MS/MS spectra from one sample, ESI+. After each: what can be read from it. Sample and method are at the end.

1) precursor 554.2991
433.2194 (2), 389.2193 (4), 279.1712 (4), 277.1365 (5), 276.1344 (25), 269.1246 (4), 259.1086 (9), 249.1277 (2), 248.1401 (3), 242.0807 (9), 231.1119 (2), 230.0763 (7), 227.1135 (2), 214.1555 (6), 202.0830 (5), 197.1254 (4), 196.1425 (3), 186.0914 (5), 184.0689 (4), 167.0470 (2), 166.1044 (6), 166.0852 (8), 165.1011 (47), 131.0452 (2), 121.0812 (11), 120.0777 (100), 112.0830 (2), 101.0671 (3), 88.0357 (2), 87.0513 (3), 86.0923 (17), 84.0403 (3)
C29H40N5O6+; most likely C29H39N5O6 as [M+H]+. No structure assigned. Likely class: Polypeptides. It comes off at 286 s.
Candidates for C29H39N5O6 [M+H]+, with the chance of each: CC(C)CC(NC(=O)C(CCC(N)=O)NC(=O)C(N)Cc1ccccc1)C(=O)NC(Cc1ccccc1)C(=O)O (in silico) (0.11); CCC(C)C(NC(=O)C(CCC(N)=O)NC(=O)C(N)Cc1ccccc1)C(=O)NC(Cc1ccccc1)C(=O)O (in silico) (0.06); something else (0.83)

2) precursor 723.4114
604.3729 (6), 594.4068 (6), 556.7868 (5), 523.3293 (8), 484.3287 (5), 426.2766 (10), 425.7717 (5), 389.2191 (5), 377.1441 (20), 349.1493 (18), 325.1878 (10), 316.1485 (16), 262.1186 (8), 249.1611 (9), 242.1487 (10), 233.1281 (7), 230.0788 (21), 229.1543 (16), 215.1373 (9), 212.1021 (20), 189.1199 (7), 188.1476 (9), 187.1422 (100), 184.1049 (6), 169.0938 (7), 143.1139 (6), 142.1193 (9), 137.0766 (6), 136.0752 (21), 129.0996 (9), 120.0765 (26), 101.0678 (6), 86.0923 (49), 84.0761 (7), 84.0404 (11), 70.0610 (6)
Unassigned. It comes off at 289 s.

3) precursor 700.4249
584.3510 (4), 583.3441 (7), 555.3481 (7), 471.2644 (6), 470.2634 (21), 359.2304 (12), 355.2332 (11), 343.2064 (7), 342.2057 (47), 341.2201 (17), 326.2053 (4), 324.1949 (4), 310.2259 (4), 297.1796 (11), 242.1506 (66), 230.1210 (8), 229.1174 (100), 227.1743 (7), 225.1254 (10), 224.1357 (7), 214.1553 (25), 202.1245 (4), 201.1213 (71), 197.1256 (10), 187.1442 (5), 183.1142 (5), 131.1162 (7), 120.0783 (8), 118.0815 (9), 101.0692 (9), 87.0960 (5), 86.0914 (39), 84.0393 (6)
C32H58N7O10+; most likely C32H57N7O10 as [M+H]+. No structure assigned. Likely class: Carboxylic acids and derivatives. It comes off at 295 s.

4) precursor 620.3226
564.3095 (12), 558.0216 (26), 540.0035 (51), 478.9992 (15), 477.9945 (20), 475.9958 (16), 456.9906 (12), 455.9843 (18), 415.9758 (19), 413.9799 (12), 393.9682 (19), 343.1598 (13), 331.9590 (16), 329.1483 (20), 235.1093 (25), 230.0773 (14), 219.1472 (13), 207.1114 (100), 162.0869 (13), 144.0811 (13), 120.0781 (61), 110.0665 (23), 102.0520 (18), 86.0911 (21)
No annotation. It comes off at 300 s.

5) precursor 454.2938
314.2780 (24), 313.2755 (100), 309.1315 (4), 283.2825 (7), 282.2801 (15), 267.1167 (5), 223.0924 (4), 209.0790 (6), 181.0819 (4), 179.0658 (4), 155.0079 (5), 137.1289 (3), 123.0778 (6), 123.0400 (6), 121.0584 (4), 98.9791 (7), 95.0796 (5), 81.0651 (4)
lysophosphatidylethanolamine; LPE 16:0; C21H44NO7P; [M+H]+. It comes off at 463 s.

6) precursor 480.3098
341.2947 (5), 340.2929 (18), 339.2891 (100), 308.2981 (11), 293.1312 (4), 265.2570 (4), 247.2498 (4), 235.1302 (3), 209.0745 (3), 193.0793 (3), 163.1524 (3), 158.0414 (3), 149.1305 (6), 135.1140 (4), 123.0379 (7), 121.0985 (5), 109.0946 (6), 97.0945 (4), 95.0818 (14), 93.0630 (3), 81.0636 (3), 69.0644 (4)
LPE 18:1, C23H46NO7P, [M+H]+; lysophosphatidylethanolamine by its class-specific fragments. It comes off at 466 s.

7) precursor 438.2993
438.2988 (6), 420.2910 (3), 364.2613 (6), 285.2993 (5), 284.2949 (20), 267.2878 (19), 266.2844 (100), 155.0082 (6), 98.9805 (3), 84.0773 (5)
Lipid LPE O-16:1 (C21H44NO6P, [M+H]+), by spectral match. Belongs to ether lysophosphatidylethanolamine. It comes off at 476 s.

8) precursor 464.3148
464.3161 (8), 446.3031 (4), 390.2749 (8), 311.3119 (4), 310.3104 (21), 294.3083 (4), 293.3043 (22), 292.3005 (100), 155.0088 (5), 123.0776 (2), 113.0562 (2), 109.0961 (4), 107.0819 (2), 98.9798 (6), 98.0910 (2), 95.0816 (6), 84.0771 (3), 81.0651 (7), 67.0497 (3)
Fragments: 310.3104 C20H40NO+, 292.3005 C20H38N+. LPE O-18:2, C23H46NO6P, [M+H]+ (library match). Class: ether lysophosphatidylethanolamine. It comes off at 487 s.

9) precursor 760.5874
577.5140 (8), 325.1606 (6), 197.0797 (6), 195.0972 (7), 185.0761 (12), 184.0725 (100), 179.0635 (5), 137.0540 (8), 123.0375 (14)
Lipid: PC 34:1 (C42H82NO8P, [M+H]+). It comes off at 505 s.

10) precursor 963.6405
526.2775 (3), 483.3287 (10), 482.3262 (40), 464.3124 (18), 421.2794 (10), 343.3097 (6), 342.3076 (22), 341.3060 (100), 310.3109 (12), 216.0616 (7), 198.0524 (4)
Fragments: 482.3262 C30H44NO4+, 464.3124 C23H47NO6P+, 310.3109 C20H40NO+. Ion formula C46H97N2O14P2+; adduct and structure open. Likely class: Glycerophospholipids. It comes off at 507 s.

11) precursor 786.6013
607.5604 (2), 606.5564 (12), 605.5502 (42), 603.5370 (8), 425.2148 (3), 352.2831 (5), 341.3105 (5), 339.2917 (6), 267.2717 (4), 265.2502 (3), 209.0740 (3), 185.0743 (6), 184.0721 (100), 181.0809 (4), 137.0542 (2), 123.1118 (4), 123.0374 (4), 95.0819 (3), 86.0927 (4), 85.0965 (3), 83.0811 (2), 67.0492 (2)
Lipid: PC 36:2 (C44H84NO8P, [M+H]+). It comes off at 553 s.

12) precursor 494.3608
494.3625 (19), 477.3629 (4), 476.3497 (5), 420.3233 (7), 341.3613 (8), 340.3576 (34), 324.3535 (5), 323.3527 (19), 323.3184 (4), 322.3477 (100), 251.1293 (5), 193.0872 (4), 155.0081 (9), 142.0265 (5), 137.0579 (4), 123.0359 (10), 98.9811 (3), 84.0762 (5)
C25H52NO6P, seen as [M+H]+: LPE O-20:1. (ether lysophosphatidylethanolamine). It comes off at 567 s.

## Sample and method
Sample origin: Homo sapiens
Instrument: maXis
Material: sputum
Clinical group: cystic fibrosis
Method: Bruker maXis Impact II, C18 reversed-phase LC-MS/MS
Extract: ethyl acetate and methanol
Dataset: Longitudinal CF Sputum Samples
Keywords: Cystic Fibrosis
Accession: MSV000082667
